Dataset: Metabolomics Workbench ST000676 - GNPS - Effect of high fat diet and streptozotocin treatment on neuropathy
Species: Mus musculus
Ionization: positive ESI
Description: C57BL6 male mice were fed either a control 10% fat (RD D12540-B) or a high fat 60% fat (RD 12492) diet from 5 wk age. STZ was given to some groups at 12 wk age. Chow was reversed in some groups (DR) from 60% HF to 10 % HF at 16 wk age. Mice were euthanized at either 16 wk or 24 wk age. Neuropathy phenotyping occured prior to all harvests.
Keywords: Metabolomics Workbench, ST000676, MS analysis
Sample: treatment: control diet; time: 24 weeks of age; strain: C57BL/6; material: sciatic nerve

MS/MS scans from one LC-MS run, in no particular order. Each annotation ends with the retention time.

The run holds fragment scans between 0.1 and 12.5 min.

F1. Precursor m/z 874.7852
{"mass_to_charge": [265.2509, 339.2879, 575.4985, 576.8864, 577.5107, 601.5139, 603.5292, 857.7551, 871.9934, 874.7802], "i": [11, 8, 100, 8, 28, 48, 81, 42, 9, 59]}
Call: triacylglycerol; TG 52:3; C55H100O6; [M+NH4]+. Retention 10.38 min.
Annotated peaks: 265.2509 = C18H33O+; 339.2879 = C21H39O3+; 575.4985 = C37H67O4+; 601.5139 = C39H69O4+; 603.5292 = C39H71O4+; 857.7551 = C55H101O6+ (NH3 lost); 874.7802 = precursor

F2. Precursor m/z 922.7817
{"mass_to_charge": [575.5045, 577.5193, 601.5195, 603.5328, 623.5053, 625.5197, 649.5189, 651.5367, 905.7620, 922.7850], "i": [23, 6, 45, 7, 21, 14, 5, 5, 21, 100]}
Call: Composition C59H104NO6+; not identified further. Class: Glycerolipids. Retention 10.22 min.
Annotated peaks: 577.5193 = C37H69O4+; 601.5195 = C39H69O4+; 603.5328 = C39H71O4+; 623.5053 = C41H67O4+; 625.5197 = C41H69O4+; 649.5189 = C43H69O4+; 651.5367 = C43H71O4+; 905.7620 = C59H101O6+ (NH3 lost); 922.7850 = precursor

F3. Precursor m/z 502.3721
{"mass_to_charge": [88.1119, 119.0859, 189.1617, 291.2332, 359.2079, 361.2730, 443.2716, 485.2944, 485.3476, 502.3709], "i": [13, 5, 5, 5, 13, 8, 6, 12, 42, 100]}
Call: Composition C27H52NO7+; not identified further. Retention 1.55 min.
Annotated peaks: 119.0859 = C9H11+; 359.2079 = C18H31O7+ (C9H21N lost); 485.3476 = C27H49O7+ (NH3 lost); 502.3709 = precursor

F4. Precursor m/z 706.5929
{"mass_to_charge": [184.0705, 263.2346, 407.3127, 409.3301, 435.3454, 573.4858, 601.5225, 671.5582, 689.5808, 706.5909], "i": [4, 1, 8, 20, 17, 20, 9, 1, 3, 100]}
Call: Composition C43H80NO6+; not identified further. Class: Glycerolipids. Retention 8.54 min.
Annotated peaks: 263.2346 = C18H31O+; 407.3127 = C25H43O4+; 409.3301 = C25H45O4+; 435.3454 = C27H47O4+; 573.4858 = C37H65O4+ (C6H15NO2 lost); 671.5582 = C43H75O5+ (H2O + NH3 lost); 706.5909 = precursor

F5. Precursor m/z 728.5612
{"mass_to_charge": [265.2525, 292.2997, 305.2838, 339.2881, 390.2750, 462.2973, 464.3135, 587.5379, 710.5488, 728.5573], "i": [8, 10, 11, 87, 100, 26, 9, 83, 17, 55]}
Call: Composition C41H79NO7P+; not identified further. Retention 7.27 min.
Annotated peaks: 265.2525 = C18H33O+; 292.2997 = C20H38N+; 305.2838 = C21H37O+; 339.2881 = C21H39O3+; 390.2750 = C20H41NO4P+; 462.2973 = C23H45NO6P+; 464.3135 = C23H47NO6P+; 587.5379 = C39H71O3+ (C2H8NO4P lost); 710.5488 = C41H77NO6P+ (H2O lost); 728.5573 = precursor

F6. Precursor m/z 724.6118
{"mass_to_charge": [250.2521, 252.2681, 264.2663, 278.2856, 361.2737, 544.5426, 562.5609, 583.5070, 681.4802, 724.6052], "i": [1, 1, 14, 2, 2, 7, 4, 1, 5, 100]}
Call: Composition C43H82NO7+; not identified further. Class: Sphingolipids. Retention 7.11 min.
Annotated peaks: 250.2521 = C17H32N+; 252.2681 = C17H34N+; 264.2663 = C18H34N+; 361.2737 = C23H37O3+; 544.5426 = C37H70NO+ (C6H12O6 lost); 724.6052 = precursor

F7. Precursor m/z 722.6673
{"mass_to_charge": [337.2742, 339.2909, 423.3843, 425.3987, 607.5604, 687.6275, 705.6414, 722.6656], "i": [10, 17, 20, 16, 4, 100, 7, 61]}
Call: Ion C45H88NO5+, likely [M+NH4]+ of C45H84O5; structure open. Class: Glycerolipids. Retention 9.38 min.
Annotated peaks: 337.2742 = C21H37O3+; 339.2909 = C24H37N+•; 423.3843 = C27H51O3+; 425.3987 = C27H53O3+; 687.6275 = C45H83O4+ (H2O + NH3 lost); 705.6414 = C45H85O5+ (NH3 lost); 722.6656 = precursor

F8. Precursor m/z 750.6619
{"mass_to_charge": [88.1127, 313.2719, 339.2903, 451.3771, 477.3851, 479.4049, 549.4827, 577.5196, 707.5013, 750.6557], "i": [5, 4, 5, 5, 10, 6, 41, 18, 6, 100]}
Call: Best ion formula, uncertain: C46H88NO6+. Retention 9.49 min.
Annotated peaks: 313.2719 = C19H37O3+; 339.2903 = C21H39O3+; 451.3771 = C28H51O4+; 549.4827 = C35H65O4+; 577.5196 = C37H69O4+ (C9H19NO2 lost); 750.6557 = precursor

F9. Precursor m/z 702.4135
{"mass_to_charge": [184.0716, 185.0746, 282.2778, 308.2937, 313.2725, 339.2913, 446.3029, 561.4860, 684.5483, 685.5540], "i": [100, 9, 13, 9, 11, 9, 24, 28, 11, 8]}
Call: Level 4: C39H61NO8P+. Retention 5.97 min.
Annotated peaks: 184.0716 = C9H12O4+•; 282.2778 = C18H36NO+; 308.2937 = C20H38NO+; 313.2725 = C19H37O3+

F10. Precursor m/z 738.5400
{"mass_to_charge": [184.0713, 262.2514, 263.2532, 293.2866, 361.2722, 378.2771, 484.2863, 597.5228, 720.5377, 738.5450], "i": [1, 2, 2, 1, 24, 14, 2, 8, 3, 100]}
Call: Composition C42H77NO7P+; not identified further. Class: Glycerophospholipids. Retention 6.97 min.
Annotated peaks: 262.2514 = C18H32N+; 361.2722 = C23H37O3+; 597.5228 = C40H69O3+ (C2H8NO4P lost); 738.5450 = precursor

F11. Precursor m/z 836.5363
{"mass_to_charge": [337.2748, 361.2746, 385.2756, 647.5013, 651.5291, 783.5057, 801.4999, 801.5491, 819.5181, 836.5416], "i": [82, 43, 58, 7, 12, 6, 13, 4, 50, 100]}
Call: Composition C46H79NO10P+; not identified further. Class: Glycerophospholipids. Retention 4.61 min.
Annotated peaks: 361.2746 = C23H37O3+; 801.4999 = C46H74O9P+ (H2O + NH3 lost); 819.5181 = C46H76O10P+ (NH3 lost); 836.5416 = precursor

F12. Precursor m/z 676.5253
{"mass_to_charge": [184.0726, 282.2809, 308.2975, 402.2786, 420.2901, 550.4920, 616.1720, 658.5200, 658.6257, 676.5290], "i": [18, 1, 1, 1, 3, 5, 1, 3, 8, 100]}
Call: [M+H]+ of PC O-29:1, C37H74NO7P (rule-based lipid annotation). Retention 5.69 min.
Annotated peaks: 184.0726 = C5H15NO4P+; 550.4920 = C31H69NO4P+ (C6H6O3 lost); 676.5290 = precursor

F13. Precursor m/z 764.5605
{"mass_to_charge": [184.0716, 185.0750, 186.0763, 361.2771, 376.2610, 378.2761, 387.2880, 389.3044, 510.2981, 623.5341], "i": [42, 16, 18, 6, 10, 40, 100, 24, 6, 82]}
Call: Composition C44H79NO7P+; not identified further. Retention 7.07 min.
Annotated peaks: 184.0716 = C5H15NO4P+; 186.0763 = C8H12NO4+; 387.2880 = C25H39O3+; 389.3044 = C25H41O3+; 510.2981 = C27H45NO6P+

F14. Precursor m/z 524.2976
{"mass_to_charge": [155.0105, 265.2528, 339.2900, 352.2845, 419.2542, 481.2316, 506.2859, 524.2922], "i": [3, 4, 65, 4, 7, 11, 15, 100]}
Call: [M+H]+ of C24H46NO9P. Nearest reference: LPS 18:1; the fit is partial. Retention 1.37 min.
Annotated peaks: 155.0105 = C3H8O5P+; 265.2528 = C18H33O+; 339.2900 = C21H39O3+ (C3H8NO6P lost); 352.2845 = C21H38NO3+ (C3H9O6P lost); 419.2542 = C21H40O6P+ (C3H7NO3 lost); 506.2859 = C24H45NO8P+ (H2O lost); 524.2922 = precursor

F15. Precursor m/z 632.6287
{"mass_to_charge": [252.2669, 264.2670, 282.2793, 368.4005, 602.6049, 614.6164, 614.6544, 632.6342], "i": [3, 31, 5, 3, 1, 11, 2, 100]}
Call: Ion C42H82NO2+, likely [M+H-H2O]+ of C42H83NO3; structure open. Retention 8.99 min.
Annotated peaks: 252.2669 = C17H34N+; 264.2670 = C18H34N+; 282.2793 = C18H36NO+; 632.6342 = precursor

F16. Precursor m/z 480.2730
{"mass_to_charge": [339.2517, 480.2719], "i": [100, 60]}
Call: Composition C22H43NO8P+; not identified further. Class: Glycerophospholipids. Retention 1.30 min.
Annotated peaks: 339.2517 = C20H35O4+ (C2H8NO4P lost); 480.2719 = precursor

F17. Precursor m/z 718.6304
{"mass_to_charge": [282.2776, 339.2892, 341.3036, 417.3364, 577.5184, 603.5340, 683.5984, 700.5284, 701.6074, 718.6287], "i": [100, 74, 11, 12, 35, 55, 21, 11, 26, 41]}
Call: Composition C45H84NO5+; not identified further. Class: Glycerolipids. Retention 8.83 min.
Annotated peaks: 282.2776 = C18H36NO+; 339.2892 = C21H39O3+; 341.3036 = C21H41O3+; 417.3364 = C27H45O3+; 577.5184 = C37H69O4+ (C8H15NO lost); 603.5340 = C39H71O4+ (C6H13NO lost); 683.5984 = C45H79O4+ (H2O + NH3 lost); 701.6074 = C45H81O5+ (NH3 lost); 718.6287 = precursor

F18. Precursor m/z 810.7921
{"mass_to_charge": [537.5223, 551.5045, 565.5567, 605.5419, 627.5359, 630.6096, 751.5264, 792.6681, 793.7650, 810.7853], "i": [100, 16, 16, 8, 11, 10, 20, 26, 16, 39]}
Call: Ion C51H104NO5+, likely [M+NH4]+ of C51H100O5; structure open. Retention 10.95 min.
Annotated peaks: 537.5223 = C35H69O3+; 565.5567 = C37H73O3+; 793.7650 = C51H101O5+ (NH3 lost); 810.7853 = precursor

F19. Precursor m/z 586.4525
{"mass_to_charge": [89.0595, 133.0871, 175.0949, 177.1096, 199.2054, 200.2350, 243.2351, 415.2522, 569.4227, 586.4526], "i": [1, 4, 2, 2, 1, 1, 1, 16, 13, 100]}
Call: Ion C29H64NO10+, likely [M+NH4]+ of C29H60O10; structure open. Class: Organooxygen compounds. Retention 1.34 min.
Annotated peaks: 89.0595 = C4H9O2+; 175.0949 = C8H15O4+; 199.2054 = C13H27O+; 415.2522 = C18H39O10+ (C11H25N lost); 569.4227 = C29H61O10+ (NH3 lost); 586.4526 = precursor
Possible structures for C29H60O10 [M+NH4]+ (probability): CCCCCCCCCCCOCCOCCOCCOCCOCCOCCOCCOCCOCCO: 0.24; CCCCCCCCCC(C)OCCOCCOCCOCCOCCOCCOCCOCCOCCO (in silico): 0.05; none of these: 0.71

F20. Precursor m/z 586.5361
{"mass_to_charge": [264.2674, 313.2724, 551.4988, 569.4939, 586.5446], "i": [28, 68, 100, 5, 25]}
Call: Composition C35H72NO5+; not identified further. Retention 7.93 min.
Annotated peaks: 264.2674 = C18H34N+; 313.2724 = C19H37O3+; 551.4988 = C35H67O4+ (H2O + NH3 lost); 586.5446 = precursor

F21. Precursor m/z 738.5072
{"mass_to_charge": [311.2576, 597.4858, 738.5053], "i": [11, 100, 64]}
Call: Composition C41H73NO8P+; not identified further. Retention 5.89 min.
Annotated peaks: 311.2576 = C19H35O3+; 597.4858 = C39H65O4+ (C2H8NO4P lost); 738.5053 = precursor

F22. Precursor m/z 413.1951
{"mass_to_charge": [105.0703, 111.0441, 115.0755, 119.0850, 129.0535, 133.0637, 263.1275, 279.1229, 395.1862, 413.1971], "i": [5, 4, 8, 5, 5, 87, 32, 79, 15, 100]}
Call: Composition C24H29O6+; not identified further. Retention 0.85 min.
Annotated peaks: 105.0703 = C8H9+; 111.0441 = C6H7O2+; 115.0755 = C6H11O2+; 119.0850 = C9H11+; 129.0535 = C6H9O3+; 133.0637 = C9H9O+; 263.1275 = C15H19O4+ (C9H10O2 lost); 279.1229 = C15H19O5+ (C9H10O lost); 395.1862 = C24H27O5+ (H2O lost); 413.1971 = precursor

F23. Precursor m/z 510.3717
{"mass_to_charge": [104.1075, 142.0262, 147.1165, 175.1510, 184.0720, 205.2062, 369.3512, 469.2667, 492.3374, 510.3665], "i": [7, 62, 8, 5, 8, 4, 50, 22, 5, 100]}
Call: Composition C29H53NO4P+; not identified further. Retention 3.75 min.
Annotated peaks: 104.1075 = C5H14NO+; 142.0262 = C2H9NO4P+; 147.1165 = C11H15+; 184.0720 = C5H15NO4P+; 369.3512 = C27H45+ (C2H8NO4P lost); 510.3665 = precursor

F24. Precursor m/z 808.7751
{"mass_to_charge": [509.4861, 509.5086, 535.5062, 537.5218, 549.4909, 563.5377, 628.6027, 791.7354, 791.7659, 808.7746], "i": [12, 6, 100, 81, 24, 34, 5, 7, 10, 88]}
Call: Ion C51H102NO5+, likely [M+NH4]+ of C51H98O5; structure open. Retention 10.75 min.
Annotated peaks: 535.5062 = C35H67O3+; 537.5218 = C35H69O3+; 563.5377 = C37H71O3+; 808.7746 = precursor

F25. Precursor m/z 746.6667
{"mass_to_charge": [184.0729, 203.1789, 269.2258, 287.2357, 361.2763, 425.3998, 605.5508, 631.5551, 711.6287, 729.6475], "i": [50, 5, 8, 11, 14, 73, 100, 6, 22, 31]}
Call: [M+NH4]+ of DG 20:4_24:0, C47H84O5 (rule-based lipid annotation). Retention 9.40 min.
Annotated peaks: 203.1789 = C15H23+; 269.2258 = C20H29+; 287.2357 = C20H31O+; 361.2763 = C26H35N+•; 425.3998 = C27H53O3+; 605.5508 = C39H73O4+ (C8H15NO lost); 711.6287 = C47H83O4+ (H2O + NH3 lost)

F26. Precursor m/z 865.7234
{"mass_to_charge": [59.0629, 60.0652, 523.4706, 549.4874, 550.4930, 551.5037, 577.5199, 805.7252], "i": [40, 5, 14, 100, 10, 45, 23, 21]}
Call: Best ion formula, uncertain: C54H98NaO6+. Retention 10.34 min.
Annotated peaks: 551.5037 = C35H67O4+; 577.5199 = C37H69O4+

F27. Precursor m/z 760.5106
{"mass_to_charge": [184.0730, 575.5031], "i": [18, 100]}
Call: Lipid PS 34:2 (C40H74NO10P, [M+H]+); chains and positions are not fixed. Retention 5.53 min.
Annotated peaks: 184.0730 = C5H15NO4P+; 575.5031 = C37H67O4+ (C3H8NO6P lost)

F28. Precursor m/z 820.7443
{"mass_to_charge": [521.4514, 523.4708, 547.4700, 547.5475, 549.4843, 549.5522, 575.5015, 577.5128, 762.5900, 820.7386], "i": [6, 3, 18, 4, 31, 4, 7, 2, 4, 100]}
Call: Ion C51H98NO6+, likely [M+NH4]+ of C51H94O6; structure open. Retention 11.22 min.
Annotated peaks: 523.4708 = C33H63O4+; 547.4700 = C35H63O4+; 549.4843 = C35H65O4+; 575.5015 = C37H67O4+; 820.7386 = precursor

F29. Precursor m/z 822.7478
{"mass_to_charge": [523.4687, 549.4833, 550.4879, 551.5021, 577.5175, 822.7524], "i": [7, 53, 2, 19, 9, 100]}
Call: Ion C51H100NO6+, likely [M+NH4]+ of C51H96O6; structure open. Class: Glycerolipids. Retention 11.57 min.
Annotated peaks: 523.4687 = C33H63O4+; 549.4833 = C35H65O4+; 551.5021 = C35H67O4+; 577.5175 = C37H69O4+; 822.7524 = precursor

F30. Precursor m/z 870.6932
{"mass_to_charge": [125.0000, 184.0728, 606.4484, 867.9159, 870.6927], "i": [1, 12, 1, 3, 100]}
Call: Lipid PC 42:2 (C50H96NO8P, [M+H]+); chains and positions are not fixed. Retention 8.55 min.
Annotated peaks: 125.0000 = C2H6O4P+; 184.0728 = C5H15NO4P+; 606.4484 = C32H65NO7P+; 870.6927 = precursor
